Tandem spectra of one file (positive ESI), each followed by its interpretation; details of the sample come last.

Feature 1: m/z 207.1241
major [20-100%]: 124.087 [C6H10N3+] 148.087 [C8H10N3+] 165.114 [C8H13N4+] 166.098 [C8H12N3O+] 207.124 [C10H15N4O+ precursor]
moderate [5-20%]: 83.061 [C4H7N2+] 115.964 149.071 [C8H9N2O+] 166.117
minor [0-5%]: 66.034 84.045 [C4H6NO+] 125.071 125.091 133.975 149.090 150.066 165.991 167.081 167.103 184.001 190.098
ID: The ion is C10H15N4O+. Confidence 1.00. RT = 5.6 min

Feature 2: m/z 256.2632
major [20-100%]: 256.263 [C16H34NO+ precursor]
moderate [5-20%]: 57.070 [C4H9+] 88.076 [C4H10NO+] 102.091 [C5H12NO+]
minor [0-5%]: 69.070 [C5H9+] 71.086 [C5H11+] 74.060 [C3H8NO+] 83.086 [C6H11+] 85.101 [C6H13+] 89.060 116.107 [C6H14NO+] 130.123 [C7H16NO+] 133.086 239.149
ID: Palmitamide, C16H33NO, [M+H]+, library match (level 2). SMILES CCCCCCCCCCCCCCCC(N)=O The spectrum does not place double bonds or branches. Compound class: Fatty Acyls. RT = 5.6 min

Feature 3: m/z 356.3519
major [20-100%]: 57.070 [C4H9+] 69.070 [C5H9+] 71.086 [C5H11+] 81.070 [C6H9+] 83.086 [C6H11+] 86.097 [C5H12N+] 95.085 [C7H11+] 97.101 [C7H13+] 109.101 [C8H13+] 111.117 [C8H15+] 115.965 135.117 [C10H15+] 321.316 [C22H41O+] 338.342 [C22H44NO+] 339.345
moderate [5-20%]: 67.055 [C5H7+] 107.086 [C8H11+] 121.101 [C9H13+] 123.117 [C9H15+] 125.096 [C8H13O+] 132.102 [C6H14NO2+] 303.304 [C22H39+]
ID: Ion C22H46NO2+, likely [M+H]+ of C22H45NO2; structure open. Likely class: Fatty Acyls. Confidence 0.91. RT = 5.6 min

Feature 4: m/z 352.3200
major [20-100%]: 334.310 [C22H40NO+] 352.321 [C22H42NO2+ precursor]
moderate [5-20%]: 138.091 [C8H12NO+] 306.315 [C21H40N+]
minor [0-5%]: 57.070 [C4H9+] 69.070 [C5H9+] 71.086 [C5H11+] 81.070 [C6H9+] 83.086 [C6H11+] 89.060 95.085 [C7H11+] 96.081 [C6H10N+] 97.101 [C7H13+] 107.085 [C8H11+] 109.101 [C8H13+] 123.117 [C9H15+] 128.107 [C7H14NO+] 135.117 [C10H15+] 151.097 324.326 [C21H42NO+] 335.294 [C22H39O2+] 335.315
ID: Ion C22H42NO2+, likely [M+H]+ of C22H41NO2; structure open. Confidence 0.82. RT = 5.6 min.
Possible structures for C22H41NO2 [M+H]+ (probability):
- CCCCCCCCCCCCCCCC(=O)C1CCCNC(=O)C1 (in silico), p=0.14
- N-(2-methylprop-2-enoyl)octadecanamide, C=C(C)C(=O)NC(=O)CCCCCCCCCCCCCCCCC, p=0.07
- none of these, p=0.79

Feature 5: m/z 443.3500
major [20-100%]: 69.070 [C5H9+] 81.070 [C6H9+] 95.086 [C7H11+] 109.101 [C8H13+] 121.101 [C9H13+] 123.117 [C9H15+] 135.117 [C10H15+] 149.133 [C11H17+] 165.091 [C10H13O2+]
moderate [5-20%]: 57.070 [C4H9+] 71.086 [C5H11+] 83.086 [C6H11+] 97.101 [C7H13+] 107.086 [C8H11+] 119.085 [C9H11+] 133.101 [C10H13+] 147.117 [C11H15+] 149.096 [C10H13O+] 161.132 [C12H17+] 163.148 [C12H19+] 166.095 443.353 [C29H47O3+ precursor]
ID: The ion is C29H47O3+. Confidence 0.99. RT = 5.7 min

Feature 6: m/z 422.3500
major [20-100%]: 57.070 [C4H9+] 71.086 [C5H11+] 73.029 [C3H5O2+] 85.101 [C6H13+] 89.060 133.086 156.138 [C9H18NO+] 195.123 [C8H19O5+]
moderate [5-20%]: 95.086 [C7H11+] 107.070 [C4H11O3+] 107.086 [C8H11+] 109.101 [C8H13+] 149.024 151.075 [C9H11O2+] 151.096 [C6H15O4+] 177.112 196.126 223.118 [C9H19O6+] 341.266 [C20H37O4+] 377.327 [C21H45O5+]
minor [0-5%]: 81.070 [C6H9+] 121.101 [C9H13+]
ID: The ion is C22H48NO6+. Likely class: Carboxylic acids and derivatives. Confidence 0.96. RT = 5.7 min

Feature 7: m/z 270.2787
major [20-100%]: 228.232 [C14H30NO+] 270.279 [C17H36NO+ precursor]
moderate [5-20%]: 57.070 [C4H9+] 71.086 [C5H11+] 158.154 [C9H20NO+] 229.236
minor [0-5%]: 55.055 [C4H7+] 69.070 [C5H9+] 70.065 [C4H8N+] 83.086 [C6H11+] 84.081 [C5H10N+] 85.102 88.076 [C4H10NO+] 97.101 102.091 [C5H12NO+] 116.107 [C6H14NO+] 230.238
ID: Ion C17H36NO+, likely [M+H]+ of C17H35NO; structure open. Confidence 0.98. RT = 5.7 min

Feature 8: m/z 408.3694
major [20-100%]: 57.070 [C4H9+] 71.086 [C5H11+] 89.060 133.086 156.138 [C9H18NO+] 195.123 [C8H19O5+]
moderate [5-20%]: 85.101 [C6H13+] 100.076 107.070 [C4H11O3+] 151.097 [C6H15O4+] 177.112 196.126 391.342 [C22H47O5+]
minor [0-5%]: 69.070 73.029 73.065 83.086 90.063 95.086 97.101 134.089 392.346
ID: The ion is C22H50NO5+. Likely class: Organooxygen compounds. Confidence 0.99. RT = 5.7 min

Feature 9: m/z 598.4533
major [20-100%]: 57.070 [C4H9+] 71.086 [C5H11+] 73.029 [C3H5O2+] 89.060 [C4H9O2+] 133.086 [C6H13O3+]
moderate [5-20%]: 59.050 [C3H7O+] 73.065 [C4H9O+] 80.055 85.101 [C6H13+] 87.044 [C4H7O2+] 117.091 [C6H13O2+] 177.112 [C8H17O4+] 221.138 [C10H21O5+] 447.349
minor [0-5%]: 58.042 81.070 90.063 102.068 131.070 145.101 199.127 488.445
ID: Ion C30H64NO10+, likely [M+NH4]+ of C30H60O10; structure open. Likely class: Carboxylic acids and derivatives. Confidence 0.96. RT = 5.7 min.
Possible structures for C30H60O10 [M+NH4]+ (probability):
- CCCCCCCCCCCCCOCCOCCOCCOCCOCCOCCOCCOCCOC=O (in silico), p=0.18
- CCCCCCCCCCCCCOCCOCCOCCOCCOCCOCCOCCOCCC(=O)O, p=0.04
- none of these, p=0.78

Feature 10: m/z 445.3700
major [20-100%]: 165.091 [C10H13O2+]
moderate [5-20%]: 57.070 [C4H9+] 69.070 [C5H9+] 81.070 [C6H9+] 83.086 [C6H11+] 95.086 [C7H11+] 97.101 [C7H13+] 149.096 [C10H13O+] 151.075 [C9H11O2+] 163.112 [C11H15O+] 166.095 177.091 [C11H13O2+] 191.107 [C12H15O2+] 203.107 [C13H15O2+] 205.122 [C13H17O2+] 427.358 [C29H47O2+]
minor [0-5%]: 55.055 [C4H7+] 71.086 [C5H11+] 109.101 [C8H13+] 111.117 175.112 219.138
ID: Ion C29H49O3+, likely [M+H]+ of C29H48O3; structure open. Likely class: Prenol lipids. Confidence 0.71. RT = 5.7 min.
Possible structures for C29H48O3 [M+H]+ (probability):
- Cc1c(C)c2c(c(C)c1O)CC(=O)C(C)(CCCC(C)CCCC(C)CCCC(C)C)O2, p=0.09
- Cc1c(C)c2c(c(C)c1O)CCC(C)(CCCC(C)CCCC(C)CCCC1(C)CO1)O2 (in silico), p=0.07
- Cc1c(C)c2c(c(C)c1O)CCC(C)(CCCC(C)CCCC(C)CCC1OC1(C)C)O2 (in silico), p=0.03
- none of these, p=0.81

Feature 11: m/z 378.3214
major [20-100%]: 57.070 [C4H9+] 73.029 [C3H5O2+] 89.060 151.097 [C6H15O4+]
moderate [5-20%]: 71.086 [C5H11+] 85.101 [C6H13+] 133.086 156.138 [C9H18NO+] 179.091 [C7H15O5+]
minor [0-5%]: 58.074 74.032 95.085 99.117 100.076 107.070 152.099 157.142 161.081 [C7H13O4+] 333.300
ID: Ion C20H44NO5+, likely [M+NH4]+ of C20H40O5; structure open. Confidence 0.97. RT = 5.7 min.
Possible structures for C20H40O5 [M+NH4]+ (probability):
- CCCCCCCCCCCCCOCCOCCOCCOC=O (in silico), p=0.17
- none of these, p=0.83

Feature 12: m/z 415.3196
major [20-100%]: 57.070 [C4H9+] 69.070 [C5H9+] 153.055 [C8H9O3+] 271.205 [C19H27O+]
moderate [5-20%]: 67.055 [C5H7+] 71.086 [C5H11+] 81.070 [C6H9+] 83.086 [C6H11+] 89.060 95.086 [C7H11+] 97.101 [C7H13+] 109.101 [C8H13+] 111.117 [C8H15+] 193.086 [C11H13O3+] 253.195 [C19H25+] 272.210 415.321 [C27H43O3+ precursor]
minor [0-5%]: 121.101 [C9H13+] 123.117 [C9H15+] 151.075 [C9H11O2+] 157.101 [C12H13+] 319.285
ID: The ion is C27H43O3+. Likely class: Prenol lipids. Confidence 0.99. RT = 5.7 min

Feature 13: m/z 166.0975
major [20-100%]: 84.045 [C4H6NO+] 124.087 [C6H10N3+] 166.098 [C8H12N3O+ precursor]
moderate [5-20%]: 85.040 [C3H5N2O+] 124.051 [C5H6N3O+] 125.071 [C6H9N2O+] 125.082 125.091 126.066 [C5H8N3O+] 148.087 [C8H10N3+] 149.071 [C8H9N2O+] 150.066 [C7H8N3O+]
minor [0-5%]: 83.061 [C4H7N2+] 84.960 85.048 107.060 108.044 121.076 122.072 123.092 126.055 150.055
ID: The ion is C8H12N3O+. Confidence 1.00. RT = 5.8 min

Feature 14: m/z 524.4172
major [20-100%]: 57.070 [C4H9+] 71.086 [C5H11+] 73.029 [C3H5O2+] 89.060 133.086 283.175 [C12H27O7+]
moderate [5-20%]: 73.065 [C4H9O+] 85.101 [C6H13+] 177.112 479.397 [C26H55O7+]
minor [0-5%]: 91.927 93.070 95.085 [C7H11+] 97.101 109.101 117.092 132.887 134.089 159.118 301.365 409.152 447.344
ID: Ion C27H58NO8+, likely [M+NH4]+ of C27H54O8; structure open. Likely class: Carboxylic acids and derivatives. Confidence 0.95. RT = 5.8 min.
Possible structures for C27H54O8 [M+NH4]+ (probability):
- CCCCCCCCCCCCCCOCCOCCOCCOCCOCCOCCOC=O (in silico), p=0.14
- none of these, p=0.86

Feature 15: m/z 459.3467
major [20-100%]: 165.091 [C10H13O2+]
moderate [5-20%]: 57.070 [C4H9+] 69.070 [C5H9+] 81.070 [C6H9+] 89.060 95.086 [C7H11+] 109.101 [C8H13+] 149.096 [C10H13O+] 166.095 177.091 [C11H13O2+] 191.106 [C12H15O2+] 205.123 [C13H17O2+] 363.310 402.228
minor [0-5%]: 83.086 97.101 [C7H13+] 133.086 199.111 414.347 441.336 [C29H45O3+] 442.344 459.349 [C29H47O4+ precursor]
ID: The ion is C29H47O4+. Confidence 1.00. RT = 5.8 min

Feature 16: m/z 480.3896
major [20-100%]: 57.070 [C4H9+] 71.086 [C5H11+] 73.029 [C3H5O2+] 89.060 133.086 239.149 [C10H23O6+]
moderate [5-20%]: 85.101 [C6H13+] 177.112 435.370 [C24H51O6+]
minor [0-5%]: 81.070 97.102 [C7H13+] 195.122 [C8H19O5+] 240.151
ID: Ion C25H54NO7+, likely [M+NH4]+ of C25H50O7; structure open. Likely class: Carboxylic acids and derivatives. Confidence 0.94. RT = 5.8 min.
Possible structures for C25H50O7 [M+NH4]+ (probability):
- CCCCCCCCCCCCCCOCCOCCOCCOCCOCCOC=O (in silico), p=0.11
- CCCCCCCCCCCCCOCCOCCOCCOCCOCCOC(C)=O, p=0.05
- none of these, p=0.84

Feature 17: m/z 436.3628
major [20-100%]: 57.070 [C4H9+] 71.086 [C5H11+] 73.029 [C3H5O2+] 89.060 133.086 195.123 [C8H19O5+] 391.342 [C22H47O5+]
moderate [5-20%]: 85.101 [C6H13+] 107.070 [C4H11O3+] 196.125
minor [0-5%]: 53.079 81.070 87.045 90.063 95.880 151.097 [C6H15O4+] 223.117 [C9H19O6+] 272.142
ID: Ion C23H50NO6+, likely [M+NH4]+ of C23H46O6; structure open. Likely class: Carboxylic acids and derivatives. Confidence 0.90. RT = 5.8 min.
Possible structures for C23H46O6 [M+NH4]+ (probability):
- CCCCCCCCCCCCCCOCCOCCOCCOCCOC=O (in silico), p=0.21
- none of these, p=0.79

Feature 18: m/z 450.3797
major [20-100%]: 57.070 [C4H9+] 71.086 [C5H11+] 73.029 [C3H5O2+] 85.101 [C6H13+] 89.060 133.086 169.026 195.122 [C8H19O5+]
moderate [5-20%]: 91.926 95.086 [C7H11+] 113.000 177.113 196.125 223.118 [C9H19O6+] 405.359 [C23H49O5+]
minor [0-5%]: 87.045 [C4H7O2+] 151.054 372.869
ID: Ion C24H52NO6+, likely [M+NH4]+ of C24H48O6; structure open. Likely class: Carboxylic acids and derivatives. Confidence 0.97. RT = 5.9 min.
Possible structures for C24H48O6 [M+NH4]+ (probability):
- CCCCCCCCCCCCCCCOCCOCCOCCOCCOC=O (in silico), p=0.20
- none of these, p=0.80

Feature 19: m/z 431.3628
major [20-100%]: 147.092 [C9H11N2+] 148.076 [C9H10NO+] 165.102 [C9H13N2O+] 169.026 309.325 [C20H41N2+]
moderate [5-20%]: 113.000 251.913 266.751 331.877
minor [0-5%]: 133.975 134.098 325.803
ID: Ion C27H47N2O2+, likely [M+H]+ of C27H46N2O2; structure open. Likely class: Benzene and substituted derivatives. Confidence 0.96. RT = 5.9 min

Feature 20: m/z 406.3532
major [20-100%]: 73.029 [C3H5O2+] 89.060 151.097 [C6H15O4+]
moderate [5-20%]: 57.070 [C4H9+] 71.086 [C5H11+] 179.091 [C7H15O5+]
minor [0-5%]: 61.977 85.101 [C6H13+] 133.086 146.044 236.207 361.335
ID: Ion C22H48NO5+, likely [M+NH4]+ of C22H44O5; structure open. Confidence 0.92. RT = 5.9 min.
Possible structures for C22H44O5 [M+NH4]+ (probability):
- CCCCCCCCCCCCCCCOCCOCCOCCOC=O (in silico), p=0.16
- none of these, p=0.84

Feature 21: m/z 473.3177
major [20-100%]: 249.067 [C13H14O3P+] 305.130 [C17H22O3P+] 361.193 [C21H30O3P+] 362.196 417.256 [C25H38O3P+]
moderate [5-20%]: 57.070 [C4H9+] 306.133 418.261
minor [0-5%]: 91.926 250.071 308.991 473.321 [C29H46O3P+ precursor]
ID: Ion C29H46O3P+, likely [M+H]+ of C29H45O3P; structure open. Likely class: Benzene and substituted derivatives. Confidence 0.94. RT = 6.0 min.
Possible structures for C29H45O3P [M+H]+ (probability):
- CC(C)(C)c1ccc(OP(C)(=O)Oc2ccc(C(C)(C)C)cc2C(C)(C)C)c(C(C)(C)C)c1, p=0.25
- bis(2,4-ditert-butylphenyl) methyl phosphite, COP(Oc1ccc(C(C)(C)C)cc1C(C)(C)C)Oc1ccc(C(C)(C)C)cc1C(C)(C)C, p=0.14
- Cc1cc(C(C)(C)C)c(OP(O)Oc2ccc(C(C)(C)C)cc2C(C)(C)C)c(C(C)(C)C)c1, p=0.11
- none of these, p=0.50

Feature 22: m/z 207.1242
major [20-100%]: 124.087 [C6H10N3+] 165.114 [C8H13N4+] 166.098 [C8H12N3O+]
moderate [5-20%]: 83.061 [C4H7N2+] 115.964 148.087 [C8H10N3+] 149.071 [C8H9N2O+] 166.117 207.124 [C10H15N4O+ precursor]
minor [0-5%]: 84.045 125.071 125.090 133.975 149.090 165.078 165.991 167.101 184.001 190.097
ID: The ion is C10H15N4O+. Confidence 0.95. RT = 6.0 min

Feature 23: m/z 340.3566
major [20-100%]: 340.358 [C22H46NO+ precursor]
moderate [5-20%]: 88.076 [C4H10NO+]
minor [0-5%]: 57.070 [C4H9+] 71.049 [C4H7O+] 71.086 [C5H11+] 115.964
ID: Ion C22H46NO+, likely [M+H]+ of C22H45NO; structure open. Confidence 0.99. RT = 6.2 min.
Possible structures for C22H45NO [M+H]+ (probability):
- N-octadecylbutanamide, CCCCCCCCCCCCCCCCCCNC(=O)CCC, p=0.47
- 2-methyl-N-octadecylpropanamide, CCCCCCCCCCCCCCCCCCNC(=O)C(C)C, p=0.04
- none of these, p=0.49

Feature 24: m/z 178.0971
major [20-100%]: 95.060 [C5H7N2+] 126.066 [C5H8N3O+] 135.926 136.051 [C6H6N3O+] 136.087 [C7H10N3+] 137.071 [C7H9N2O+] 137.923 138.066 [C6H8N3O+] 153.937 155.934 178.097 [C9H12N3O+ precursor]
moderate [5-20%]: 54.034 [C3H4N+] 85.040 [C3H5N2O+] 88.021 94.900 118.006 119.050 [C8H7O+] 135.066 136.077 [C8H10NO+] 137.082 150.103 [C8H12N3+] 171.947
ID: The ion is C9H12N3O+. Confidence 0.92. RT = 6.3 min

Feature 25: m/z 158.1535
major [20-100%]: 102.091 [C5H12NO+] 158.154 [C9H20NO+ precursor]
moderate [5-20%]: 57.070 [C4H9+] 98.060 99.080 [C6H11O+] 100.076 [C5H10NO+] 115.964 116.045 117.960
minor [0-5%]: 58.066 [C3H8N+] 73.954 74.938 76.933 86.097 [C5H12N+] 91.964 93.959 99.092 100.112 [C6H14N+] 103.095 132.991 133.975 135.970
ID: Ion C9H20NO+, likely [M+H]+ of C9H19NO; structure open. Confidence 0.93. RT = 6.4 min

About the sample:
Organism or sample type: Mus musculus
Acquired on: Q Exactive
Study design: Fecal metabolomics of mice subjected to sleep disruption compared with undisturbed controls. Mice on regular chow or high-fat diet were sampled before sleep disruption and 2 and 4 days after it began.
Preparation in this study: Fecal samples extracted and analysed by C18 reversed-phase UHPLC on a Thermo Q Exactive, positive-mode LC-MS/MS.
Sample: time: day 4 of sleep disruption; method: C18 RP UHPLC, Q Exactive, positive mode; treatment: sleep disruption; material: feces; latitude and longitude as deposited: 42.06 N, 87.67 W; medium: regular chow diet; strain: C57BL/6N
Data set: ONR MouseStudy
Tags: Sleep Disruption
Repository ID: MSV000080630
